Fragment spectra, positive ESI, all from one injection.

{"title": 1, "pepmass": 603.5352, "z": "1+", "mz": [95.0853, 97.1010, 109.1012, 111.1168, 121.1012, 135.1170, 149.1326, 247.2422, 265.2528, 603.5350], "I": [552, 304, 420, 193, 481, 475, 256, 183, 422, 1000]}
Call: Likely formula C39H72O5 ([M+H-H2O]+, ion C39H71O4+). Likely class: Glycerolipids. RT 17.0 min.
Peak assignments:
603.5350 precursor
265.2528 C18H33O+
247.2422 C18H31+
149.1326 C11H17+
135.1170 C10H15+
121.1012 C9H13+
111.1168 C8H15+
109.1012 C8H13+
97.1010 C7H13+
95.0853 C7H11+

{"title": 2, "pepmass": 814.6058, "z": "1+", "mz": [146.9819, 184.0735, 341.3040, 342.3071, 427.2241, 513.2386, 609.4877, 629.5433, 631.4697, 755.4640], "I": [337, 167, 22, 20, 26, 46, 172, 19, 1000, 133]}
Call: No confident match or formula. RT 17.3 min.

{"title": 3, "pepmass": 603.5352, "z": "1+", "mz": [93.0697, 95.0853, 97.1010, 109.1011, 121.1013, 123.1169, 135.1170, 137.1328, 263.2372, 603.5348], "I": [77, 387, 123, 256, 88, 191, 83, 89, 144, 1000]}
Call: Likely formula C39H72O5 ([M+H-H2O]+, ion C39H71O4+). Likely class: Glycerolipids. RT 17.4 min.
Peak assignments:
603.5348 precursor
263.2372 C18H31O+
137.1328 C10H17+
135.1170 C10H15+
123.1169 C9H15+
121.1013 C9H13+
109.1011 C8H13+
97.1010 C7H13+
95.0853 C7H11+
93.0697 C7H9+

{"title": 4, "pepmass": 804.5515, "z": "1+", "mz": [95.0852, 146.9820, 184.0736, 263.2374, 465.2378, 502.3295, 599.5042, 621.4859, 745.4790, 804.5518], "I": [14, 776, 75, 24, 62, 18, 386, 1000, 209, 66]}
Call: Likely formula C44H80NO8P ([M+Na]+, ion C44H80NNaO8P+). Likely class: Glycerophospholipids. RT 17.8 min.
Peak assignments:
804.5518 precursor
745.4790 C41H71NaO8P+ loss of C3H9N
465.2378 C23H39NaO6P+
146.9820 C2H5NaO4P+

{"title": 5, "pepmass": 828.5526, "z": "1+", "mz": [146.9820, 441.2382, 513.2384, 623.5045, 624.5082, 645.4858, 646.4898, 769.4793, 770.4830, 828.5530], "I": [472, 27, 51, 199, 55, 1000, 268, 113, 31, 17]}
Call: Likely formula C46H80NO8P ([M+Na]+, ion C46H80NNaO8P+). Likely class: Glycerophospholipids. RT 18.3 min.
Peak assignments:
828.5530 precursor
769.4793 C43H71NaO8P+ loss of C3H9N
513.2384 C27H39NaO6P+
146.9820 C2H5NaO4P+

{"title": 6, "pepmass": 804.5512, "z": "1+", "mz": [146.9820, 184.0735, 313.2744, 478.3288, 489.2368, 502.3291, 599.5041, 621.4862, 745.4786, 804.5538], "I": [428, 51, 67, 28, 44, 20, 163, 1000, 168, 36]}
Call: Likely formula C44H80NO8P ([M+Na]+, ion C44H80NNaO8P+). Likely class: Glycerophospholipids. RT 19.0 min.
Peak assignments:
804.5538 precursor
745.4786 C41H71NaO8P+ loss of C3H9N
489.2368 C25H39NaO6P+
313.2744 C19H37O3+
146.9820 C2H5NaO4P+

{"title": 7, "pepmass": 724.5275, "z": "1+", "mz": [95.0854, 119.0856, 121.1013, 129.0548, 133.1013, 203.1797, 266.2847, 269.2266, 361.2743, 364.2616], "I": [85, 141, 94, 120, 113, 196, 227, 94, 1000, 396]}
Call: Ion formula C41H75NO7P+; adduct and structure open. RT 20.3 min.
Peak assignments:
364.2616 C18H39NO4P+
361.2743 C23H37O3+
269.2266 C20H29+
266.2847 C18H36N+
203.1797 C15H23+
133.1013 C10H13+
129.0548 C6H9O3+
121.1013 C9H13+
119.0856 C9H11+
95.0854 C7H11+

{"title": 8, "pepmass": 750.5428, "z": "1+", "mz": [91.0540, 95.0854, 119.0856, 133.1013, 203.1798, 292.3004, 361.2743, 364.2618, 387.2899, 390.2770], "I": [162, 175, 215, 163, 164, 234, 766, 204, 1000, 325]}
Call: Ion formula C43H77NO7P+; adduct and structure open. Likely class: Glycerophospholipids. RT 20.4 min.
Peak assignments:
390.2770 C20H41NO4P+
387.2899 C25H39O3+
364.2618 C18H39NO4P+
361.2743 C23H37O3+
292.3004 C20H38N+
203.1798 C15H23+
133.1013 C10H13+
119.0856 C9H11+
95.0854 C7H11+
91.0540 C7H7+

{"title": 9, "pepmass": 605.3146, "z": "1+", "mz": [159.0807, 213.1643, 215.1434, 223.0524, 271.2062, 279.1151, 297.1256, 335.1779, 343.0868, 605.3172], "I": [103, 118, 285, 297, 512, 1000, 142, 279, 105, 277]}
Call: [M+H]+ of Bis (2,4-di-tert-butylphenyl) pentaerythritol diphosphite (C33H50O6P2); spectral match. CC(C)(C)c1ccc(OP2OCC3(CO2)COP(Oc2ccc(C(C)(C)C)cc2C(C)(C)C)OC3)c(C(C)(C)C)c1 A positional isomer or stereoisomer could give the same spectrum. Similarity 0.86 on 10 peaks. RT 20.5 min.
Peak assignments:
605.3172 precursor
335.1779 C19H28O3P+
279.1151 C15H20O3P+
271.2062 C19H27O+
223.0524 C11H12O3P+
215.1434 C15H19O+
213.1643 C16H21+
159.0807 C11H11O+

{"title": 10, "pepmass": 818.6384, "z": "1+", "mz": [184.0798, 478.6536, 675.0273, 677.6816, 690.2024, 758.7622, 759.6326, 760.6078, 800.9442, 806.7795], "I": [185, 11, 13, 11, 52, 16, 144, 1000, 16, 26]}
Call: No confident match or formula. RT 20.5 min.

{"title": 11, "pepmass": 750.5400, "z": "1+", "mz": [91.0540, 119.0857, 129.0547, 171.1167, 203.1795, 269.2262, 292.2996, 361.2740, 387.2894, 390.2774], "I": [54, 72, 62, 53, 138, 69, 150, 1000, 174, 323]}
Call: Ion formula C43H77NO7P+; adduct and structure open. Likely class: Glycerophospholipids. RT 20.6 min.
Peak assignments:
387.2894 C25H39O3+
361.2740 C23H37O3+
292.2996 C20H38N+
269.2262 C20H29+
203.1795 C15H23+
171.1167 C13H15+
129.0547 C6H9O3+
119.0857 C9H11+
91.0540 C7H7+

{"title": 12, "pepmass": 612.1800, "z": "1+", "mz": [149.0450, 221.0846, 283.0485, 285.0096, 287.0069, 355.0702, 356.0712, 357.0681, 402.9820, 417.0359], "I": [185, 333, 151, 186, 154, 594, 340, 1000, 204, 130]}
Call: Unknown. RT 20.7 min.

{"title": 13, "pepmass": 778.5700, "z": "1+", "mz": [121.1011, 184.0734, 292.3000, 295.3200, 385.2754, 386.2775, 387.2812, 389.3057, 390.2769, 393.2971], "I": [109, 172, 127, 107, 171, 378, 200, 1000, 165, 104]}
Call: Ion formula C45H81NO7P+; adduct and structure open. Likely class: Glycerophospholipids. RT 21.7 min.
Peak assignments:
390.2769 C20H41NO4P+
389.3057 C25H41O3+
385.2754 C25H37O3+
292.3000 C20H38N+
184.0734 C5H15NO4P+
121.1011 C9H13+

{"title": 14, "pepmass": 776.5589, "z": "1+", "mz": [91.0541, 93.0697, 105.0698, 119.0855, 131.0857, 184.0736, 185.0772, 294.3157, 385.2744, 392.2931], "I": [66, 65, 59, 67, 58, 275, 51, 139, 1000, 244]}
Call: Ion formula C45H79NO7P+; adduct and structure open. RT 21.7 min.
Peak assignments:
385.2744 C25H37O3+
294.3157 C20H40N+
184.0736 C5H15NO4P+
131.0857 C10H11+
119.0855 C9H11+
105.0698 C8H9+
93.0697 C7H9+
91.0541 C7H7+

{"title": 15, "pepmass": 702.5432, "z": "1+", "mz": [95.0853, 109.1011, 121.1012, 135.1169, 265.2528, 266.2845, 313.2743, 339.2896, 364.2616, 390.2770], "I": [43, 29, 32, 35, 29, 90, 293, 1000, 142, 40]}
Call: Likely formula C39H76NO7P ([M+H]+, ion C39H77NO7P+). Likely class: Glycerophospholipids. RT 21.9 min.
Peak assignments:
390.2770 C20H41NO4P+
364.2616 C18H39NO4P+
339.2896 C21H39O3+
313.2743 C19H37O3+
266.2845 C18H36N+
95.0853 C7H11+

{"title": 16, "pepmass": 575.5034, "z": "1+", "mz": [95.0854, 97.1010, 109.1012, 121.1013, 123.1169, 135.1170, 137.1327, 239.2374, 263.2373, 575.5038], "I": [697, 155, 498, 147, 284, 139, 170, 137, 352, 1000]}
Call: Ion formula C37H67O4+; adduct and structure open. Likely class: Glycerolipids. RT 22.5 min.
Peak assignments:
575.5038 precursor
263.2373 C18H31O+
239.2374 C16H31O+
137.1327 C10H17+
135.1170 C10H15+
123.1169 C9H15+
121.1013 C9H13+
109.1012 C8H13+
97.1010 C7H13+
95.0854 C7H11+

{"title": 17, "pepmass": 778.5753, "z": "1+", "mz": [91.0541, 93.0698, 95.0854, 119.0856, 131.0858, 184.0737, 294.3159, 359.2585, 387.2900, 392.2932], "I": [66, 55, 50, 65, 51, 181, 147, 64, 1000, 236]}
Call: Ion formula C45H81NO7P+; adduct and structure open. Likely class: Glycerophospholipids. RT 22.5 min.
Peak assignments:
387.2900 C25H39O3+
359.2585 C23H35O3+
294.3159 C20H40N+
184.0737 C5H15NO4P+
131.0858 C10H11+
119.0856 C9H11+
95.0854 C7H11+
93.0698 C7H9+
91.0541 C7H7+

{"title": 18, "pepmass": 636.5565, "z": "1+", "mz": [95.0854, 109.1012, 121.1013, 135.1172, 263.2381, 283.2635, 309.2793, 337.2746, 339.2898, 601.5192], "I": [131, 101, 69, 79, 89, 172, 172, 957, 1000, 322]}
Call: Lipid: DG 18:1_18:2 (C39H70O5, [M+NH4]+). RT 22.5 min.
Peak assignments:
601.5192 C39H69O4+ loss of H2O + NH3
339.2898 C21H39O3+
337.2746 C21H37O3+
309.2793 C20H37O2+
283.2635 C18H35O2+
263.2381 C18H31O+
135.1172 C10H15+
121.1013 C9H13+
109.1012 C8H13+
95.0854 C7H11+

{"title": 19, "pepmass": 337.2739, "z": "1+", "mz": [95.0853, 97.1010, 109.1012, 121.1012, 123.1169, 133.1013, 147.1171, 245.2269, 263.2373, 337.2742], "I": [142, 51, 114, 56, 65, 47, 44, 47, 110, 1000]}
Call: Ion formula C21H37O3+; adduct and structure open. RT 22.6 min.
Peak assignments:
337.2742 precursor
263.2373 C18H31O+ loss of C3H6O2
245.2269 C18H29+ loss of C3H8O3
147.1171 C11H15+ loss of C10H22O3
133.1013 C10H13+
123.1169 C9H15+
121.1012 C9H13+
109.1012 C8H13+
97.1010 C7H13+
95.0853 C7H11+

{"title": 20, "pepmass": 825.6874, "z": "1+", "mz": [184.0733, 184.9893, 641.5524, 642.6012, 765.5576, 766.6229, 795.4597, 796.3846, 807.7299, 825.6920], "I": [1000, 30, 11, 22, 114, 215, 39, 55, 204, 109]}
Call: The ion is best explained as C48H94N2O6P+. RT 22.6 min.
Peak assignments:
825.6920 precursor
766.6229 C46H87O6P+•
184.0733 C5H15NO4P+

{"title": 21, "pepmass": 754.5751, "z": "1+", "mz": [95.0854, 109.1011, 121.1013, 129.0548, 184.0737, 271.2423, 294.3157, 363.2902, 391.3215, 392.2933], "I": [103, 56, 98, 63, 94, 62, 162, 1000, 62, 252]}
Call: Ion formula C43H81NO7P+; adduct and structure open. Likely class: Glycerophospholipids. RT 22.6 min.
Peak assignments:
391.3215 C25H43O3+
363.2902 C23H39O3+
294.3157 C20H40N+
271.2423 C20H31+
184.0737 C5H15NO4P+
129.0548 C6H9O3+
121.1013 C9H13+
109.1011 C8H13+
95.0854 C7H11+

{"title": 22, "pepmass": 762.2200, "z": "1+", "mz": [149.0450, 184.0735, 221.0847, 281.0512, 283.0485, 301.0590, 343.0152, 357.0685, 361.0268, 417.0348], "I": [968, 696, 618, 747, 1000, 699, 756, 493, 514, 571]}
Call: Not annotated. RT 22.8 min.

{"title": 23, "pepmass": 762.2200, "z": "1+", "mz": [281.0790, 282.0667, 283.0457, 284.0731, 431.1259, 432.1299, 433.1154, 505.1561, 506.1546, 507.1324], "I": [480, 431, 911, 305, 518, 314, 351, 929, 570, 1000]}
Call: Unassigned. RT 22.8 min.

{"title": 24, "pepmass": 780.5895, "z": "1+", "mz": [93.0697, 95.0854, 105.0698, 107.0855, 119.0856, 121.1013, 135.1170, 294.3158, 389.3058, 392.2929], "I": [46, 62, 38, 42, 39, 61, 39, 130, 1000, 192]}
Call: Ion formula C45H83NO7P+; adduct and structure open. RT 22.8 min.
Peak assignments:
392.2929 C20H43NO4P+
389.3058 C25H41O3+
294.3158 C20H40N+
121.1013 C9H13+
107.0855 C8H11+
95.0854 C7H11+
93.0697 C7H9+

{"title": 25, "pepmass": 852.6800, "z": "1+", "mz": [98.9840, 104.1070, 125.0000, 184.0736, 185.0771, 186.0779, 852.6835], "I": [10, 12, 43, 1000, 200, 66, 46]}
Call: [M+H]+ of PC O-42:4, C50H94NO7P (rule-based lipid annotation). RT 23.0 min.
Peak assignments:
852.6835 precursor
184.0736 C5H15NO4P+
125.0000 C2H6O4P+

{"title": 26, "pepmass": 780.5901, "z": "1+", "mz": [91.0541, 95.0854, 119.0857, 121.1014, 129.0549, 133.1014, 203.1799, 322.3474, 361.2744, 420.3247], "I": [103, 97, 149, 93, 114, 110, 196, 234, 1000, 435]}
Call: Ion formula C45H83NO7P+; adduct and structure open. Likely class: Glycerophospholipids. RT 23.1 min.
Peak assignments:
361.2744 C23H37O3+
322.3474 C22H44N+
203.1799 C15H23+
133.1014 C10H13+
129.0549 C6H9O3+
121.1014 C9H13+
119.0857 C9H11+
95.0854 C7H11+
91.0541 C7H7+

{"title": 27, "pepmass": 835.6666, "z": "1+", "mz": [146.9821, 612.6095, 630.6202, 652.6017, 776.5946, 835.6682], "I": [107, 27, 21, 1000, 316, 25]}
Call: Lipid SM 42:2;O2 (C47H93N2O6P, [M+Na]+); chains and positions are not fixed. RT 23.4 min.
Peak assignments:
835.6682 precursor
776.5946 C44H84NNaO6P+ loss of C3H9N
146.9821 C2H5NaO4P+

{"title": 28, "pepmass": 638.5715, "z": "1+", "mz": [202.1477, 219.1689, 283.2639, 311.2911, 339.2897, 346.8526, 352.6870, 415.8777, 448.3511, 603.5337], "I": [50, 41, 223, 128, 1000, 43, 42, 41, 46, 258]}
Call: Lipid: DG 18:1_18:1 (C39H72O5, [M+NH4]+). RT 23.4 min.
Peak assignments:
603.5337 C39H71O4+ loss of H2O + NH3
339.2897 C21H39O3+
283.2639 C18H35O2+

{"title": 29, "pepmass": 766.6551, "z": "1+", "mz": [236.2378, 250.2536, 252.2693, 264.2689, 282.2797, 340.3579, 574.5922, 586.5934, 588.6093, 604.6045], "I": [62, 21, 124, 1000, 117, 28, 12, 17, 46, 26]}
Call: Likely formula C46H89NO8 ([M+H-H2O]+, ion C46H88NO7+). RT 23.6 min.
Peak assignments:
588.6093 C40H78NO+ loss of C6H10O6
282.2797 C18H36NO+
264.2689 C18H34N+
252.2693 C17H34N+
236.2378 C16H30N+

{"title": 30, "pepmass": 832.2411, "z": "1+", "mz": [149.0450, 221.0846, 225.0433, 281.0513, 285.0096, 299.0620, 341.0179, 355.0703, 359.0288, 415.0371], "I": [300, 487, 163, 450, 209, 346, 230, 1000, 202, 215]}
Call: No confident match or formula. RT 23.7 min.

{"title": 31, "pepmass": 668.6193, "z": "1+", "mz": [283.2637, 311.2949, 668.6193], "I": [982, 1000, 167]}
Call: Tentative composition C41H82NO5+. RT 23.9 min.
Peak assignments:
668.6193 precursor
311.2949 C20H39O2+
283.2637 C18H35O2+

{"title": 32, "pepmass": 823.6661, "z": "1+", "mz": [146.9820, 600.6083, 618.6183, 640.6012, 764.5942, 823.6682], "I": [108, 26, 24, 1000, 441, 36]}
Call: Likely formula C46H93N2O6P ([M+Na]+, ion C46H93N2NaO6P+). RT 24.0 min.
Peak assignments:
823.6682 precursor
764.5942 C43H84NNaO6P+ loss of C3H9N
146.9820 C2H5NaO4P+

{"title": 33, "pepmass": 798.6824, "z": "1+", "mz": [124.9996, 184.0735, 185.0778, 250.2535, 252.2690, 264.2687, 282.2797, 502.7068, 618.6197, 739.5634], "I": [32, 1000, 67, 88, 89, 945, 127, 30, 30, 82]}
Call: Head-group and chain ions give hexosylceramide: HexCer 18:1;O2/23:0, C47H91NO8, [M+H]+. Double-bond positions are not determined. RT 24.1 min.
Peak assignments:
282.2797 C18H36NO+
264.2687 C18H34N+
252.2690 C17H34N+
250.2535 C17H32N+

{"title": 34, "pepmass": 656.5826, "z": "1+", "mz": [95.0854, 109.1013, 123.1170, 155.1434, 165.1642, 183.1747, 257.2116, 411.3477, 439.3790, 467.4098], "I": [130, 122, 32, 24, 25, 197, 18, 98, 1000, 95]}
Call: [M+NH4]+ of TG 36:0, C39H74O6 (rule-based lipid annotation). RT 24.5 min.
Peak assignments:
467.4098 C29H55O4+ loss of C10H23NO2
439.3790 C27H51O4+
411.3477 C25H47O4+
183.1747 C12H23O+
109.1013 C8H13+
95.0854 C7H11+

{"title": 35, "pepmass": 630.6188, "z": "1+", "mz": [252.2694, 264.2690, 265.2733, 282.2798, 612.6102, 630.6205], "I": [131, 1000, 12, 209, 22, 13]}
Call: Level 3: Cer 18:1;O2/24:1 | C42H81NO3 | [M+H-H2O]+. RT 24.5 min.
Peak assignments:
630.6205 precursor
282.2798 C18H36NO+
264.2690 C18H34N+
252.2694 C17H34N+

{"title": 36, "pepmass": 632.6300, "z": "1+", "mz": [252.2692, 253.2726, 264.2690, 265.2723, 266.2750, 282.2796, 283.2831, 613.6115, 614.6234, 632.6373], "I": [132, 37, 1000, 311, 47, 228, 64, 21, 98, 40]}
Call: Fragments are those of a ceramide. Mass fits Cer 18:1;O2/24:0, C42H83NO3, as [M+H-H2O]+. RT 24.5 min.
Peak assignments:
632.6373 precursor
614.6234 C42H80NO+ loss of H2O
282.2796 C18H36NO+
264.2690 C18H34N+
252.2692 C17H34N+

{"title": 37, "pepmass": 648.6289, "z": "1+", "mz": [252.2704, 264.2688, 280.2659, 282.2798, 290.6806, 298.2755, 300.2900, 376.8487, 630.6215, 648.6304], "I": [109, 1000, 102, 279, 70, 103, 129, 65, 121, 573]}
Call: [M+H]+ of Cer 18:1;O2/24:1, C42H81NO3 (rule-based lipid annotation). Double-bond positions are not determined. RT 24.5 min.
Peak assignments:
648.6304 precursor
630.6215 C42H80NO2+ loss of H2O
300.2900 C18H38NO2+
298.2755 C18H36NO2+
282.2798 C18H36NO+
264.2688 C18H34N+

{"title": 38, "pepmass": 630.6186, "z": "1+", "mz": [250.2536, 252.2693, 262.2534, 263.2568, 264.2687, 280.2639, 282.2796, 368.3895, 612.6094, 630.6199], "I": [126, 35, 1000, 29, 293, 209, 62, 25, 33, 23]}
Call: Ion formula C42H80NO2+; adduct and structure open. Likely class: Fatty Acyls. RT 24.6 min.
Peak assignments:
630.6199 precursor
282.2796 C18H36NO+
280.2639 C18H34NO+
264.2687 C18H34N+
262.2534 C18H32N+
250.2536 C17H32N+

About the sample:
Mass spectrometer: LTQ Velos ETD
Run type: pooled QC
Method: LC-MS/MS lipidomics, positive mode
Title: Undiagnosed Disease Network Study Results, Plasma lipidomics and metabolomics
